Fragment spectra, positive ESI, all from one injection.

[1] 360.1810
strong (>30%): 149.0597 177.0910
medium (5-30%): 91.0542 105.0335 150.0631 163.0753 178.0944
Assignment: Main product ions: 177.0910 C11H13O2+, 149.0597 C9H9O2+. C20H26NO5+; most likely C20H22O5 as [M+NH4]+. No structure assigned. Likely class: Benzene and substituted derivatives. Estimated probability 0.96. Retention time: 4.0 min.
Chance of each structure for C20H22O5 [M+NH4]+: O=C(CCc1ccccc1)OCCOCCOC(=O)c1ccccc1 (in silico) (0.17); Di(propylene glycol) dibenzoate, CC(COCC(C)OC(=O)c1ccccc1)OC(=O)c1ccccc1 (0.06); something else (0.77)

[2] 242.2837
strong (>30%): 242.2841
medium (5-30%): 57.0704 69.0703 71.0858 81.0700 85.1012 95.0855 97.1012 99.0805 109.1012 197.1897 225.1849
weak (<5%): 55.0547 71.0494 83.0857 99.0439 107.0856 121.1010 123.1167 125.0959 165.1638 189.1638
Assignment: Ion formula C16H36N+; adduct and structure open. Estimated probability 0.99. Retention time: 4.1 min.

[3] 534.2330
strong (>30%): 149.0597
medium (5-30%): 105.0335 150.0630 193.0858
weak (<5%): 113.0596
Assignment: Fragments: 193.0858 C11H13O3+, 149.0597 C9H9O2+, 113.0596 C6H9O2+, 105.0335 C7H5O+. C27H36NO10+; most likely C27H32O10 as [M+NH4]+. No structure assigned. Likely class: Benzene and substituted derivatives. Estimated probability 0.97. Retention time: 4.1 min.
Chance of each structure for C27H32O10 [M+NH4]+: O=C(CCCC(=O)OCCOCCOC(=O)c1ccccc1)OCCOCCOC(=O)c1ccccc1 (in silico) (0.20); something else (0.80)

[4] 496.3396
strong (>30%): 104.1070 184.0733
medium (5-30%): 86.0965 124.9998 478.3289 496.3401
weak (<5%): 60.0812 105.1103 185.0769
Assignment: Fragment formulas: 184.0733 C5H15NO4P+, 104.1070 C5H14NO+, 86.0965 C5H12N+. Fragments are those of a lysophosphatidylcholine. Mass fits LPC 16:0, C24H50NO7P, as [M+H]+. Branching and the place of the chain on the backbone are not determined. Retention time: 4.1 min.

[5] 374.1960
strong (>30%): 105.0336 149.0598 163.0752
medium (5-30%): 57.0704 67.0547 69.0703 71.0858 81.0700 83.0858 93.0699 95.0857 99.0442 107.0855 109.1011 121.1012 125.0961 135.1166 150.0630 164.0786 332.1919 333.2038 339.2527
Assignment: Fragment formulas: 163.0752 C10H11O2+, 149.0598 C9H9O2+, 105.0336 C7H5O+. C21H28NO5+; most likely C21H24O5 as [M+NH4]+. No structure assigned. Estimated probability 0.91. Retention time: 4.1 min.

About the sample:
Organism or sample type: Homo sapiens
MS platform: Q Exactive
Study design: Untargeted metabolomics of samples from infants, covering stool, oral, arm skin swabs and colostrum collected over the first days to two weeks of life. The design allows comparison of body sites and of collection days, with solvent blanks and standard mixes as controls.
Time: day 1
Material: oral cavity swab
Extract: ethanol-water (9:1)
Method: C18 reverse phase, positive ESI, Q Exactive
